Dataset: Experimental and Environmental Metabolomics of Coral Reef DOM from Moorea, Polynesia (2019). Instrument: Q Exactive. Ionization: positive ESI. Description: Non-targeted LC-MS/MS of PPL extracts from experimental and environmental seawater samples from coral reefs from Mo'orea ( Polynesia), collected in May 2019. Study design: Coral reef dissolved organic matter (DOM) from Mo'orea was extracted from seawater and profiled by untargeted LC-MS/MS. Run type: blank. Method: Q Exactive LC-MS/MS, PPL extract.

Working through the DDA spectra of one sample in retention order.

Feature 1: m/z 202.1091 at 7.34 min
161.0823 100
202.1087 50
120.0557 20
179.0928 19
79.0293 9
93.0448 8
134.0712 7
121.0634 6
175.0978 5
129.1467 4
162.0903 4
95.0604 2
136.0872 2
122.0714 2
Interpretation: Composition C10H12N5+; not identified further. (p = 0.99).
Peak formulas, by exact mass: 79.0293 = C4H3N2+; 93.0448 = C5H5N2+; 120.0557 = C6H6N3+; 134.0712 = C7H8N3+; 161.0823 = C8H9N4+; 175.0978 = C9H11N4+; 202.1087 = C10H12N5+ precursor

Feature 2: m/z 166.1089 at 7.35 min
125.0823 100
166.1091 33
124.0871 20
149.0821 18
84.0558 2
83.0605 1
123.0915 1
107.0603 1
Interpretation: Composition C7H12N5+; not identified further. (p = 1.00).
Peak formulas, by exact mass: 124.0871 = C6H10N3+; 125.0823 = C5H9N4+; 149.0821 = C7H9N4+; 166.1091 = C7H12N5+ precursor

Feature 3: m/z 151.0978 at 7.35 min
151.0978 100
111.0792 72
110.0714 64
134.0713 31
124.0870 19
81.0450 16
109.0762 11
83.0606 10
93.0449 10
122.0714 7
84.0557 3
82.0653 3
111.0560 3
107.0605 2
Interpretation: Composition C7H11N4+; not identified further. (p = 0.99).
Peak formulas, by exact mass: 81.0450 = C4H5N2+; 83.0606 = C4H7N2+; 84.0557 = C3H6N3+; 93.0449 = C5H5N2+; 109.0762 = C6H9N2+; 110.0714 = C5H8N3+; 122.0714 = C6H8N3+; 124.0870 = C6H10N3+; 134.0713 = C7H8N3+; 151.0978 = C7H11N4+ precursor

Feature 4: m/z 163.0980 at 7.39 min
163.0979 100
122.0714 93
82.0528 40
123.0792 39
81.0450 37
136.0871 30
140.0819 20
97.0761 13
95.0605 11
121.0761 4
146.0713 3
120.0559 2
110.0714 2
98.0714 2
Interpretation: Composition C8H11N4+; not identified further. (p = 1.00).
Peak formulas, by exact mass: 81.0450 = C4H5N2+; 95.0605 = C5H7N2+; 97.0761 = C5H9N2+; 121.0761 = C7H9N2+; 122.0714 = C6H8N3+; 123.0792 = C6H9N3+•; 136.0871 = C7H10N3+; 163.0979 = C8H11N4+ precursor

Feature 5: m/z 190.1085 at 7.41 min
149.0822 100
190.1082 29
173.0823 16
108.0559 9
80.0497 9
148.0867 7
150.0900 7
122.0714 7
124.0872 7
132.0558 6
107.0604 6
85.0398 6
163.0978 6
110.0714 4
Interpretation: Composition C9H12N5+; not identified further. (p = 0.99).
Peak formulas, by exact mass: 80.0497 = C5H6N+; 107.0604 = C6H7N2+; 108.0559 = C5H6N3+; 122.0714 = C6H8N3+; 124.0872 = C6H10N3+; 132.0558 = C7H6N3+; 148.0867 = C8H10N3+; 149.0822 = C7H9N4+; 163.0978 = C8H11N4+; 173.0823 = C9H9N4+; 190.1082 = C9H12N5+ precursor

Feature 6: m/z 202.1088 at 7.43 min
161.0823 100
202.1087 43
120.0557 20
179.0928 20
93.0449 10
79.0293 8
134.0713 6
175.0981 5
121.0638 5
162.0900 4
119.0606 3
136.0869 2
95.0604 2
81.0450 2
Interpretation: Composition C10H12N5+; not identified further. (p = 0.99).
Peak formulas, by exact mass: 79.0293 = C4H3N2+; 93.0449 = C5H5N2+; 120.0557 = C6H6N3+; 134.0713 = C7H8N3+; 161.0823 = C8H9N4+; 175.0981 = C9H11N4+; 202.1087 = C10H12N5+ precursor

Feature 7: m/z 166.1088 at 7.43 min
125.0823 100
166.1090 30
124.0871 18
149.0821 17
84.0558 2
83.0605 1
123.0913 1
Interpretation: Composition C7H12N5+; not identified further. (p = 1.00).
Peak formulas, by exact mass: 124.0871 = C6H10N3+; 125.0823 = C5H9N4+; 149.0821 = C7H9N4+; 166.1090 = C7H12N5+ precursor

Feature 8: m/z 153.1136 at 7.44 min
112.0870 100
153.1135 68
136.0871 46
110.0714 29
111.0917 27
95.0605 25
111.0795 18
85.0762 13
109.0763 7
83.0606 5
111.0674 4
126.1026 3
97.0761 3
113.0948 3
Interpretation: Composition C7H13N4+; not identified further. (p = 1.00).
Peak formulas, by exact mass: 83.0606 = C4H7N2+; 85.0762 = C4H9N2+; 95.0605 = C5H7N2+; 109.0763 = C6H9N2+; 110.0714 = C5H8N3+; 111.0917 = C6H11N2+; 112.0870 = C5H10N3+; 136.0871 = C7H10N3+; 153.1135 = C7H13N4+ precursor

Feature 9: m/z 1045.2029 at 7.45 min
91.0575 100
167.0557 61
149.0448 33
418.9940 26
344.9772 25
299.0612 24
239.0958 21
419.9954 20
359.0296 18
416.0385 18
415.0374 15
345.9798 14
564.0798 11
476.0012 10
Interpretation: Not annotated.

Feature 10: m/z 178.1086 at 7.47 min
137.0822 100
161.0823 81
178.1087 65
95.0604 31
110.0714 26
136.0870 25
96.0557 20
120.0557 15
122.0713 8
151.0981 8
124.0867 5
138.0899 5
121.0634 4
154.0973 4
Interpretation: Composition C8H12N5+; not identified further. (p = 1.00).
Peak formulas, by exact mass: 95.0604 = C5H7N2+; 96.0557 = C4H6N3+; 110.0714 = C5H8N3+; 120.0557 = C6H6N3+; 122.0713 = C6H8N3+; 124.0867 = C6H10N3+; 136.0870 = C7H10N3+; 137.0822 = C6H9N4+; 151.0981 = C7H11N4+; 161.0823 = C8H9N4+; 178.1087 = C8H12N5+ precursor

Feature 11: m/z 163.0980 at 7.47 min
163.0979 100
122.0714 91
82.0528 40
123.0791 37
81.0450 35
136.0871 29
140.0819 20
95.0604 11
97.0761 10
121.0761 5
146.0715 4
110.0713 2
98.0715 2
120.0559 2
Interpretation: Composition C8H11N4+; not identified further. (p = 1.00).
Peak formulas, by exact mass: 81.0450 = C4H5N2+; 95.0604 = C5H7N2+; 97.0761 = C5H9N2+; 121.0761 = C7H9N2+; 122.0714 = C6H8N3+; 123.0791 = C6H9N3+•; 136.0871 = C7H10N3+; 163.0979 = C8H11N4+ precursor

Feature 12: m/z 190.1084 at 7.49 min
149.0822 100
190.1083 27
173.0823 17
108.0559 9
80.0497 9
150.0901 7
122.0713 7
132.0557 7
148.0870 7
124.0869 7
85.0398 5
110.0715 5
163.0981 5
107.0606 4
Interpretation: Composition C9H12N5+; not identified further. (p = 0.99).
Peak formulas, by exact mass: 80.0497 = C5H6N+; 107.0606 = C6H7N2+; 108.0559 = C5H6N3+; 110.0715 = C5H8N3+; 122.0713 = C6H8N3+; 124.0869 = C6H10N3+; 132.0557 = C7H6N3+; 148.0870 = C8H10N3+; 149.0822 = C7H9N4+; 163.0981 = C8H11N4+; 173.0823 = C9H9N4+; 190.1083 = C9H12N5+ precursor

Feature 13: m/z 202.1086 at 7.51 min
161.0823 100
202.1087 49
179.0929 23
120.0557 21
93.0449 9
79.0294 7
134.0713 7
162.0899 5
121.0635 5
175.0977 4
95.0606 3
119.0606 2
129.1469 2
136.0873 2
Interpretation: Composition C10H12N5+; not identified further. (p = 0.99).
Peak formulas, by exact mass: 79.0294 = C4H3N2+; 93.0449 = C5H5N2+; 120.0557 = C6H6N3+; 134.0713 = C7H8N3+; 161.0823 = C8H9N4+; 175.0977 = C9H11N4+; 202.1087 = C10H12N5+ precursor

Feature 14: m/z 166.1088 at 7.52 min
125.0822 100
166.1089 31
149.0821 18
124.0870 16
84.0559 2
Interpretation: Composition C7H12N5+; not identified further. (p = 1.00).
Peak formulas, by exact mass: 124.0870 = C6H10N3+; 125.0822 = C5H9N4+; 149.0821 = C7H9N4+; 166.1089 = C7H12N5+ precursor

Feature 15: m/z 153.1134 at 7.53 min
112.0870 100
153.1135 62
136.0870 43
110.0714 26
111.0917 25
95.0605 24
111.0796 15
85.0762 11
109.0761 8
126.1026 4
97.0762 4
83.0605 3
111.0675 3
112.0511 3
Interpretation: Composition C7H13N4+; not identified further. (p = 1.00).
Peak formulas, by exact mass: 85.0762 = C4H9N2+; 95.0605 = C5H7N2+; 109.0761 = C6H9N2+; 110.0714 = C5H8N3+; 111.0917 = C6H11N2+; 112.0870 = C5H10N3+; 126.1026 = C6H12N3+; 136.0870 = C7H10N3+; 153.1135 = C7H13N4+ precursor

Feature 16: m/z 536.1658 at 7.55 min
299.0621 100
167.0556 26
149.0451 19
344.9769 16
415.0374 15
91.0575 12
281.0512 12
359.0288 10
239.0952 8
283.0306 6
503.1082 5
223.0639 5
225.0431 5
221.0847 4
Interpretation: No confident match or formula.

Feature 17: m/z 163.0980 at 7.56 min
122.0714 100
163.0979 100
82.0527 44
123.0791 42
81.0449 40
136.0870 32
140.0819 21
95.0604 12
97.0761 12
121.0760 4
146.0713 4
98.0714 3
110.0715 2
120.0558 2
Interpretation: Composition C8H11N4+; not identified further. (p = 1.00).
Peak formulas, by exact mass: 81.0449 = C4H5N2+; 95.0604 = C5H7N2+; 97.0761 = C5H9N2+; 121.0760 = C7H9N2+; 122.0714 = C6H8N3+; 123.0791 = C6H9N3+•; 136.0870 = C7H10N3+; 146.0713 = C8H8N3+; 163.0979 = C8H11N4+ precursor

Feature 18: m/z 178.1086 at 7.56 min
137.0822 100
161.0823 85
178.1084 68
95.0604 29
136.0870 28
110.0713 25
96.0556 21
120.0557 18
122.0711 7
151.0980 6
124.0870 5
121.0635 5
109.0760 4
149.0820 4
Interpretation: Composition C8H12N5+; not identified further. (p = 1.00).
Peak formulas, by exact mass: 95.0604 = C5H7N2+; 96.0556 = C4H6N3+; 109.0760 = C6H9N2+; 110.0713 = C5H8N3+; 120.0557 = C6H6N3+; 122.0711 = C6H8N3+; 124.0870 = C6H10N3+; 136.0870 = C7H10N3+; 137.0822 = C6H9N4+; 149.0820 = C7H9N4+; 151.0980 = C7H11N4+; 161.0823 = C8H9N4+; 178.1084 = C8H12N5+ precursor

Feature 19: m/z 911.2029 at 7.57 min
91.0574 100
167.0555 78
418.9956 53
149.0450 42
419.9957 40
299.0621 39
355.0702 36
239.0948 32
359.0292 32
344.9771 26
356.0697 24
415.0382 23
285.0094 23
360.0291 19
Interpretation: No annotation.

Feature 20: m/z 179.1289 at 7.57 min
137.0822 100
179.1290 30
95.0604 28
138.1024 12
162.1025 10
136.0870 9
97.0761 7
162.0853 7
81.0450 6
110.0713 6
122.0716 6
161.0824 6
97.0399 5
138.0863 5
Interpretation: Composition C9H15N4+; not identified further. (p = 0.99).
Peak formulas, by exact mass: 81.0450 = C4H5N2+; 95.0604 = C5H7N2+; 97.0761 = C5H9N2+; 110.0713 = C5H8N3+; 122.0716 = C6H8N3+; 136.0870 = C7H10N3+; 137.0822 = C6H9N4+; 138.1024 = C7H12N3+; 162.1025 = C9H12N3+; 179.1290 = C9H15N4+ precursor

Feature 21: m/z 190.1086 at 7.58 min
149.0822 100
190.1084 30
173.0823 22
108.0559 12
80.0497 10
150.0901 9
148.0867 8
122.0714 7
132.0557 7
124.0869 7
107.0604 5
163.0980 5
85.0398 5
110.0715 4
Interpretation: Composition C9H12N5+; not identified further. (p = 0.99).
Peak formulas, by exact mass: 80.0497 = C5H6N+; 107.0604 = C6H7N2+; 108.0559 = C5H6N3+; 122.0714 = C6H8N3+; 124.0869 = C6H10N3+; 132.0557 = C7H6N3+; 148.0867 = C8H10N3+; 149.0822 = C7H9N4+; 163.0980 = C8H11N4+; 173.0823 = C9H9N4+; 190.1084 = C9H12N5+ precursor

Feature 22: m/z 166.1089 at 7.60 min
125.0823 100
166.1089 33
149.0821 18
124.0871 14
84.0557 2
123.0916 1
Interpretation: Composition C7H12N5+; not identified further. (p = 1.00).
Peak formulas, by exact mass: 124.0871 = C6H10N3+; 125.0823 = C5H9N4+; 149.0821 = C7H9N4+; 166.1089 = C7H12N5+ precursor

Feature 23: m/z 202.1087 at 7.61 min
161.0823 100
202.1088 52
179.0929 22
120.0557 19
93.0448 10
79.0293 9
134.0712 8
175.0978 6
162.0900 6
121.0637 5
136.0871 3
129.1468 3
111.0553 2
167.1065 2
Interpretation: Composition C10H12N5+; not identified further. (p = 0.99).
Peak formulas, by exact mass: 79.0293 = C4H3N2+; 93.0448 = C5H5N2+; 120.0557 = C6H6N3+; 134.0712 = C7H8N3+; 161.0823 = C8H9N4+; 175.0978 = C9H11N4+; 202.1088 = C10H12N5+ precursor

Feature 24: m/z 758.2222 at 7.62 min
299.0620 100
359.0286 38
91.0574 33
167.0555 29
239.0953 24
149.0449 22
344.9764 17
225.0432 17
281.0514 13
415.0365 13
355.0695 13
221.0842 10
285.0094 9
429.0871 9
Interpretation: Unknown.

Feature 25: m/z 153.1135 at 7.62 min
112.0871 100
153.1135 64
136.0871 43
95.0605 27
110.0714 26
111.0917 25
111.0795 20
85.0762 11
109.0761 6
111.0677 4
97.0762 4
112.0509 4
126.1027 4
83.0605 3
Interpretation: Composition C7H13N4+; not identified further. (p = 1.00).
Peak formulas, by exact mass: 85.0762 = C4H9N2+; 95.0605 = C5H7N2+; 109.0761 = C6H9N2+; 110.0714 = C5H8N3+; 111.0917 = C6H11N2+; 112.0871 = C5H10N3+; 136.0871 = C7H10N3+; 153.1135 = C7H13N4+ precursor

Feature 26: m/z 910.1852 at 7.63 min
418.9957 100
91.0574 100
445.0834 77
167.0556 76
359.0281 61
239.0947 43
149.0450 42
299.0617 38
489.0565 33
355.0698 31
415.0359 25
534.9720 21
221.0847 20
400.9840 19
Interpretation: Not annotated.

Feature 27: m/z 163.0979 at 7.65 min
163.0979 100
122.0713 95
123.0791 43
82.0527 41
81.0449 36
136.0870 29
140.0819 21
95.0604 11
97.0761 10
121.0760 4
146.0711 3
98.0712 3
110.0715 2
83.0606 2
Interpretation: Composition C8H11N4+; not identified further. (p = 1.00).
Peak formulas, by exact mass: 81.0449 = C4H5N2+; 95.0604 = C5H7N2+; 97.0761 = C5H9N2+; 121.0760 = C7H9N2+; 122.0713 = C6H8N3+; 123.0791 = C6H9N3+•; 136.0870 = C7H10N3+; 163.0979 = C8H11N4+ precursor

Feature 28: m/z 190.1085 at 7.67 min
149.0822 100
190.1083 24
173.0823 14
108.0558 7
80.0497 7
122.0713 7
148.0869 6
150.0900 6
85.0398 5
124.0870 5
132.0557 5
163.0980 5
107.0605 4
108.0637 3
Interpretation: Composition C9H12N5+; not identified further. (p = 0.99).
Peak formulas, by exact mass: 80.0497 = C5H6N+; 108.0558 = C5H6N3+; 122.0713 = C6H8N3+; 124.0870 = C6H10N3+; 132.0557 = C7H6N3+; 148.0869 = C8H10N3+; 149.0822 = C7H9N4+; 163.0980 = C8H11N4+; 173.0823 = C9H9N4+; 190.1083 = C9H12N5+ precursor

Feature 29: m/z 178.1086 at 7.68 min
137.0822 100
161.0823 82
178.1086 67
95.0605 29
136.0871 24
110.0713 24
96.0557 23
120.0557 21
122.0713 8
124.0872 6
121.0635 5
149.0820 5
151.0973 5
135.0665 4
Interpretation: Composition C8H12N5+; not identified further. (p = 1.00).
Peak formulas, by exact mass: 95.0605 = C5H7N2+; 96.0557 = C4H6N3+; 110.0713 = C5H8N3+; 120.0557 = C6H6N3+; 122.0713 = C6H8N3+; 124.0872 = C6H10N3+; 135.0665 = C6H7N4+; 136.0871 = C7H10N3+; 137.0822 = C6H9N4+; 149.0820 = C7H9N4+; 151.0973 = C7H11N4+; 161.0823 = C8H9N4+; 178.1086 = C8H12N5+ precursor

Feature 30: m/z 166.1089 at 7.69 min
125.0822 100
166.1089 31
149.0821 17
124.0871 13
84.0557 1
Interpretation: Composition C7H12N5+; not identified further. (p = 1.00).
Peak formulas, by exact mass: 124.0871 = C6H10N3+; 125.0822 = C5H9N4+; 149.0821 = C7H9N4+; 166.1089 = C7H12N5+ precursor

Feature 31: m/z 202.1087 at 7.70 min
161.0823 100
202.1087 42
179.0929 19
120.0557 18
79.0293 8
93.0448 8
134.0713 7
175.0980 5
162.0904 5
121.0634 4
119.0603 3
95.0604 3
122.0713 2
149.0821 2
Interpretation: Composition C10H12N5+; not identified further. (p = 0.99).
Peak formulas, by exact mass: 79.0293 = C4H3N2+; 93.0448 = C5H5N2+; 120.0557 = C6H6N3+; 134.0713 = C7H8N3+; 161.0823 = C8H9N4+; 175.0980 = C9H11N4+; 202.1087 = C10H12N5+ precursor

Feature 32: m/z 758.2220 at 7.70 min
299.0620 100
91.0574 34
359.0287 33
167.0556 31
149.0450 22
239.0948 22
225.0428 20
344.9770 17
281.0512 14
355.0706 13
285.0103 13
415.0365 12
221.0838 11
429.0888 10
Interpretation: Unknown.

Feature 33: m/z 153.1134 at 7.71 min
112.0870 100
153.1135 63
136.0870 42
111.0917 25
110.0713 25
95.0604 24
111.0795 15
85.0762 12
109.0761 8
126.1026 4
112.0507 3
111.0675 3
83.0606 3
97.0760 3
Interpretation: Composition C7H13N4+; not identified further. (p = 1.00).
Peak formulas, by exact mass: 85.0762 = C4H9N2+; 95.0604 = C5H7N2+; 109.0761 = C6H9N2+; 110.0713 = C5H8N3+; 111.0917 = C6H11N2+; 112.0870 = C5H10N3+; 126.1026 = C6H12N3+; 136.0870 = C7H10N3+; 153.1135 = C7H13N4+ precursor
